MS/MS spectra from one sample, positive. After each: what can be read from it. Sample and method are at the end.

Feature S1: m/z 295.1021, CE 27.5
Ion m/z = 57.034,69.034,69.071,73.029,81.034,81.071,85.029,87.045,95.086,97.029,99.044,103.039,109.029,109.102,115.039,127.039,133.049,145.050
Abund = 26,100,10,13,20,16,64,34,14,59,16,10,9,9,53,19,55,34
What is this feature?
The ion is C11H19O9+. Estimated probability 1.00.
Assigned peaks: 145.050 C6H9O4+; 133.049 C5H9O4+; 127.039 C6H7O3+; 115.039 C5H7O3+; 109.102 C8H13+; 109.029 C6H5O2+; 103.039 C4H7O3+; 99.044 C5H7O2+; 97.029 C5H5O2+; 95.086 C7H11+; 87.045 C4H7O2+; 85.029 C4H5O2+; 81.071 C6H9+; 81.034 C5H5O+; 73.029 C3H5O2+; 69.071 C5H9+; 69.034 C4H5O+; 57.034 C3H5O+

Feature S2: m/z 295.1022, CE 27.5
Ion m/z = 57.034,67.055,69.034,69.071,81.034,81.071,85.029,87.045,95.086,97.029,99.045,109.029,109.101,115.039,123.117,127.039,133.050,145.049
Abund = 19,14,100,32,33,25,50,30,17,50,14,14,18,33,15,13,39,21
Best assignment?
The ion is C11H19O9+. Estimated probability 1.00.
Assigned peaks: 145.049 C6H9O4+; 133.050 C5H9O4+; 127.039 C6H7O3+; 115.039 C5H7O3+; 109.101 C8H13+; 109.029 C6H5O2+; 99.045 C5H7O2+; 97.029 C5H5O2+; 95.086 C7H11+; 87.045 C4H7O2+; 85.029 C4H5O2+; 81.071 C6H9+; 81.034 C5H5O+; 69.071 C5H9+; 69.034 C4H5O+; 67.055 C5H7+; 57.034 C3H5O+

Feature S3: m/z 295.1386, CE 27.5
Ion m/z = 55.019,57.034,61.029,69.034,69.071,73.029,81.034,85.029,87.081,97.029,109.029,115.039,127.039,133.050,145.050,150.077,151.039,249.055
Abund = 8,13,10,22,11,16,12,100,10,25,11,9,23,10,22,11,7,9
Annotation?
Ion C12H23O8+, likely [M+H]+ of C12H22O8; structure open. Estimated probability 0.97.
Assigned peaks: 151.039 C8H7O3+; 145.050 C6H9O4+; 133.050 C5H9O4+; 127.039 C6H7O3+; 115.039 C5H7O3+; 109.029 C6H5O2+; 97.029 C5H5O2+; 87.081 C5H11O+; 85.029 C4H5O2+; 81.034 C5H5O+; 73.029 C3H5O2+; 69.071 C5H9+; 69.034 C4H5O+; 61.029 C2H5O2+; 57.034 C3H5O+; 55.019 C3H3O+

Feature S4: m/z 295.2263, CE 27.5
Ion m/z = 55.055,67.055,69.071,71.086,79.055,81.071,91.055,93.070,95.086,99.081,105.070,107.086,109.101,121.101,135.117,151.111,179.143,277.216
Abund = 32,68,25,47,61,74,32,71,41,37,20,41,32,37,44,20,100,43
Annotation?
[M+H]+ of FA 18:3;O, C18H30O3; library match, given at the level the spectrum supports.
Assigned peaks: 277.216 C18H29O2+ loss of H2O; 179.143 C12H19O+; 151.111 C10H15O+; 135.117 C10H15+; 121.101 C9H13+; 109.101 C8H13+; 107.086 C8H11+; 105.070 C8H9+; 99.081 C6H11O+; 95.086 C7H11+; 93.070 C7H9+; 91.055 C7H7+; 81.071 C6H9+; 79.055 C6H7+; 71.086 C5H11+; 69.071 C5H9+; 67.055 C5H7+; 55.055 C4H7+

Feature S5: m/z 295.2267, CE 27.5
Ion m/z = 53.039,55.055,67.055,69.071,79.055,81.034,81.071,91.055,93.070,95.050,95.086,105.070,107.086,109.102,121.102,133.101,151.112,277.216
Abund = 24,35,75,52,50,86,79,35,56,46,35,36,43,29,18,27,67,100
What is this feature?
The ion is C18H31O3+. Estimated probability 1.00.
Assigned peaks: 277.216 C18H29O2+ loss of H2O; 151.112 C10H15O+; 133.101 C10H13+; 121.102 C9H13+; 109.102 C8H13+; 107.086 C8H11+; 105.070 C8H9+; 95.086 C7H11+; 95.050 C6H7O+; 93.070 C7H9+; 91.055 C7H7+; 81.071 C6H9+; 81.034 C5H5O+; 79.055 C6H7+; 69.071 C5H9+; 67.055 C5H7+; 55.055 C4H7+; 53.039 C4H5+

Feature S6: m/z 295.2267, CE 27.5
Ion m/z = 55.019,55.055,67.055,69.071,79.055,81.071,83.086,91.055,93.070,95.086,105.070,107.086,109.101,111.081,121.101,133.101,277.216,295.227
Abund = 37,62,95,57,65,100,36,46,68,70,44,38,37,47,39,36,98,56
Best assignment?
The ion is C18H31O3+. Estimated probability 1.00.
Assigned peaks: 295.227 C18H31O3+ precursor; 277.216 C18H29O2+ loss of H2O; 133.101 C10H13+; 121.101 C9H13+; 111.081 C7H11O+; 109.101 C8H13+; 107.086 C8H11+; 105.070 C8H9+; 95.086 C7H11+; 93.070 C7H9+; 91.055 C7H7+; 83.086 C6H11+; 81.071 C6H9+; 79.055 C6H7+; 69.071 C5H9+; 67.055 C5H7+; 55.055 C4H7+; 55.019 C3H3O+

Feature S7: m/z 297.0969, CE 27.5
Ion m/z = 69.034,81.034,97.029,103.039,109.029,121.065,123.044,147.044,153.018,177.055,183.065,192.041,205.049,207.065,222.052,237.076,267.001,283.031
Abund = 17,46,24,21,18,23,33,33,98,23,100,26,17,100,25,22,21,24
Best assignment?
Tentative composition C14H17O7+. Estimated probability 0.81.
Assigned peaks: 237.076 C12H13O5+ loss of C2H4O2; 222.052 C11H10O5+•; 207.065 C11H11O4+ loss of C3H6O3; 205.049 C11H9O4+ loss of C3H8O3; 192.041 C10H8O4+•; 183.065 C9H11O4+; 177.055 C10H9O3+; 153.018 C7H5O4+; 147.044 C9H7O2+; 123.044 C7H7O2+; 121.065 C8H9O+; 109.029 C6H5O2+; 103.039 C4H7O3+; 97.029 C5H5O2+; 81.034 C5H5O+; 69.034 C4H5O+

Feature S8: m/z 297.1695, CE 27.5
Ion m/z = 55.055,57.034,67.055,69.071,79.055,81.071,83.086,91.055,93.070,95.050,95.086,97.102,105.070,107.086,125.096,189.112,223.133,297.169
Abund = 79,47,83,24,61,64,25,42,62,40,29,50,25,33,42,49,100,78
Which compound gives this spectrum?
The ion is C16H25O5+. Estimated probability 0.94.
Assigned peaks: 297.169 C16H25O5+ precursor; 223.133 C13H19O3+ loss of C3H6O2; 189.112 C9H17O4+; 125.096 C8H13O+; 107.086 C8H11+; 105.070 C8H9+; 97.102 C7H13+; 95.086 C7H11+; 95.050 C6H7O+; 93.070 C7H9+; 91.055 C7H7+; 83.086 C6H11+; 81.071 C6H9+; 79.055 C6H7+; 69.071 C5H9+; 67.055 C5H7+; 57.034 C3H5O+; 55.055 C4H7+

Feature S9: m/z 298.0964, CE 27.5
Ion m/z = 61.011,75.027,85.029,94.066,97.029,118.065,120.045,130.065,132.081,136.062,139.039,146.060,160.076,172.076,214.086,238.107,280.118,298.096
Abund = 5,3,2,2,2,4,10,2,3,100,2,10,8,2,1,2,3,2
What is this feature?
Level 3: C11H15N5O3S | [M+H]+ | 5'-methylthioadenosine or isomer | C1(CSC)OC(n2cnc3c(N)ncnc32)C(O)C1O. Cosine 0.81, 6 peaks.
Assigned peaks: 298.096 C11H16N5O3S+ precursor; 136.062 C5H6N5+; 97.029 C5H5O2+; 75.027 C3H7S+; 61.011 C2H5S+

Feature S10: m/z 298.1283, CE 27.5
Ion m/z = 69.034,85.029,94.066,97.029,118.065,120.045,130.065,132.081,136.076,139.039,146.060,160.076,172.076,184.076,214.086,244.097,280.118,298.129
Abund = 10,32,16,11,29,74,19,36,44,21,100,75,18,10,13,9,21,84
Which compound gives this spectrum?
Ion C14H20NO6+, likely [M+H]+ of C14H19NO6; structure open. Estimated probability 0.83.
Structure candidates for C14H19NO6 [M+H]+, most likely first: Nc1ccccc1C(=O)CC1OC(CO)C(O)C(O)C1O (in silico) 13%; N-(4-acetylphenyl)-beta-d-galactopyranosylamine, CC(=O)c1ccc(NC2OC(CO)C(O)C(O)C2O)cc1 4%; other 83%
Assigned peaks: 298.129 C14H20NO6+ precursor; 280.118 C14H18NO5+ loss of H2O; 244.097 C14H14NO3+ loss of 3 H2O; 214.086 C13H12NO2+ loss of CH8O4; 184.076 C12H10NO+; 172.076 C11H10NO+; 160.076 C10H10NO+; 146.060 C9H8NO+; 139.039 C7H7O3+; 136.076 C8H10NO+; 132.081 C9H10N+; 130.065 C9H8N+; 120.045 C7H6NO+; 118.065 C8H8N+; 97.029 C5H5O2+; 94.066 C6H8N+; 85.029 C4H5O2+; 69.034 C4H5O+

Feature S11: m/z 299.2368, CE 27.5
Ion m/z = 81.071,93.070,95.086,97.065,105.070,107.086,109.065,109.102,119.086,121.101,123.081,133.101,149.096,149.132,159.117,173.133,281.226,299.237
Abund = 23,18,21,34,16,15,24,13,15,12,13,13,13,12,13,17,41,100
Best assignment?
The ion is C21H31O+. Estimated probability 1.00.
Assigned peaks: 299.237 C21H31O+ precursor; 281.226 C21H29+ loss of H2O; 173.133 C13H17+; 159.117 C12H15+; 149.132 C11H17+; 149.096 C10H13O+; 133.101 C10H13+; 123.081 C8H11O+; 121.101 C9H13+; 119.086 C9H11+; 109.102 C8H13+; 109.065 C7H9O+; 107.086 C8H11+; 105.070 C8H9+; 97.065 C6H9O+; 95.086 C7H11+; 93.070 C7H9+; 81.071 C6H9+

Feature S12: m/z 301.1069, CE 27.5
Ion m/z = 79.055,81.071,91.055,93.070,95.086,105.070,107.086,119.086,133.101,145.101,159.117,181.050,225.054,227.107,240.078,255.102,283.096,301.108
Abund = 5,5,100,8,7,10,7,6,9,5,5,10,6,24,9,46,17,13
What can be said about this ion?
Ion C17H17O5+, likely [M+H]+ of C17H16O5; structure open. Estimated probability 0.94.
Structure candidates for C17H16O5 [M+H]+, most likely first: COc1cc(O)c(C(=O)C(=O)Cc2ccccc2)c(OC)c1 (in silico) 7%; 3,5-dimethoxy-2-(2-phenylacetyl)benzoic acid, COc1cc(OC)c(C(=O)Cc2ccccc2)c(C(=O)O)c1 4%; other 89%
Assigned peaks: 301.108 C17H17O5+ precursor; 283.096 C17H15O4+ loss of H2O; 255.102 C16H15O3+ loss of CH2O2; 227.107 C15H15O2+ loss of C2H2O3; 225.054 C14H9O3+ loss of C3H8O2; 181.050 C9H9O4+; 145.101 C11H13+; 133.101 C10H13+; 119.086 C9H11+; 107.086 C8H11+; 105.070 C8H9+; 95.086 C7H11+; 93.070 C7H9+; 91.055 C7H7+; 81.071 C6H9+; 79.055 C6H7+

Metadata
Organism listed for the study: Carya illinoinensis
Mass spectrometer: Q Exactive
Dataset: Reference metabolome of Carya illinoinensis, several tissues, redundant spectra removed
